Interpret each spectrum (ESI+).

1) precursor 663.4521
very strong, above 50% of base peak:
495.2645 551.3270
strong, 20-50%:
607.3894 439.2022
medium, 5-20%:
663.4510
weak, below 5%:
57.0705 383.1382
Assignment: Putatively Tris(2,4-di-tert-butylphenyl)phosphate (C42H63O4P, [M+H]+): C(C)(C)(C)c1cc(C(C)(C)C)ccc1OP(=O)(Oc1ccc(C(C)(C)C)cc1C(C)(C)C)Oc1ccc(C(C)(C)C)cc1C(C)(C)C. Belongs to Organic acids and derivatives / Organic phosphoric acids and derivatives. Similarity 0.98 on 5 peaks. Eluted at 8.5 min.
Annotated peaks: 663.4510: C42H64O4P+ (precursor); 607.3894: C38H56O4P+; 551.3270: C34H48O4P+; 495.2645: C30H40O4P+; 439.2022: C26H32O4P+

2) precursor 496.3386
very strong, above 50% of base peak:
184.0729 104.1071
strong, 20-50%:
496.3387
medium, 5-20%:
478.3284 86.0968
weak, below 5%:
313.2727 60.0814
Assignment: [M+H]+ of LPC 16:0, C24H50NO7P (rule-based lipid annotation). Eluted at 8.4 min.
Annotated peaks: 496.3387: C24H51NO7P+ (precursor); 478.3284: C24H49NO6P+; 184.0729: C5H15NO4P+; 104.1071: C5H14NO+; 86.0968: C5H12N+

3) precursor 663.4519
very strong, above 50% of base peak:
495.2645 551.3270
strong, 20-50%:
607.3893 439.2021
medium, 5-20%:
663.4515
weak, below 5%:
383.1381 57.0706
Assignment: Neutral formula C42H63O4P ([M+H]+); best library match Tris(2,4-di-tert-butylphenyl)phosphate, SMILES C(C)(C)(C)c1ccc(OP(=O)(Oc2ccc(C(C)(C)C)cc2C(C)(C)C)Oc2ccc(C(C)(C)C)cc2C(C)(C)C)c(C(C)(C)C)c1. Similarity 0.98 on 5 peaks. Eluted at 8.4 min.
Annotated peaks: 663.4515: C42H64O4P+ (precursor); 607.3893: C38H56O4P+; 551.3270: C34H48O4P+; 495.2645: C30H40O4P+; 439.2021: C26H32O4P+

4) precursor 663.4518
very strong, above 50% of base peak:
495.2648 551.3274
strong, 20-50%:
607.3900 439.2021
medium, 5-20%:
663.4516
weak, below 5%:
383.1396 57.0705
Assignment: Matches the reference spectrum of Tris(2,4-di-tert-butylphenyl)phosphate. Formula C42H63O4P, ion [M+H]+, structure CC(C)(C)c1ccc(OP(=O)(Oc2ccc(C(C)(C)C)cc2C(C)(C)C)Oc2ccc(C(C)(C)C)cc2C(C)(C)C)c(C(C)(C)C)c1. Class: Organic acids and derivatives / Organic phosphoric acids and derivatives. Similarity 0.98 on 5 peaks. Eluted at 8.4 min.
Annotated peaks: 663.4516: C42H64O4P+ (precursor); 607.3900: C38H56O4P+; 551.3274: C34H48O4P+; 495.2648: C30H40O4P+; 439.2021: C26H32O4P+; 383.1396: C22H24O4P+

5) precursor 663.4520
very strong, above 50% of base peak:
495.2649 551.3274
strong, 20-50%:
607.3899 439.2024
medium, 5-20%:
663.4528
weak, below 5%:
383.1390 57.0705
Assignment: Putatively Tris(2,4-di-tert-butylphenyl)phosphate (C42H63O4P, [M+H]+): CC(C)(C)c1ccc(OP(=O)(Oc2ccc(C(C)(C)C)cc2C(C)(C)C)Oc2ccc(C(C)(C)C)cc2C(C)(C)C)c(C(C)(C)C)c1. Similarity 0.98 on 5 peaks. Eluted at 8.4 min.
Annotated peaks: 663.4528: C42H64O4P+ (precursor); 607.3899: C38H56O4P+; 551.3274: C34H48O4P+; 495.2649: C30H40O4P+; 439.2024: C26H32O4P+

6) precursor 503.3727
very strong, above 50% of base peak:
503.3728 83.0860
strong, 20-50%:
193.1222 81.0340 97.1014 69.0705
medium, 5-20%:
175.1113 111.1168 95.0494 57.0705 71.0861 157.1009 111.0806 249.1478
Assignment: Tentative composition C31H51O5+. (p = 0.90). Eluted at 8.5 min.
Annotated peaks: 503.3728: C31H51O5+ (precursor); 249.1478: C15H21O3+; 193.1222: C12H17O2+; 175.1113: C12H15O+; 157.1009: C12H13+; 111.1168: C8H15+; 111.0806: C7H11O+; 97.1014: C7H13+; 95.0494: C6H7O+; 83.0860: C6H11+; 81.0340: C5H5O+; 71.0861: C5H11+; 69.0705: C5H9+; 57.0705: C4H9+

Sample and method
Organism or sample type: Catharanthus roseus
Instrument: Orbitrap Fusion
This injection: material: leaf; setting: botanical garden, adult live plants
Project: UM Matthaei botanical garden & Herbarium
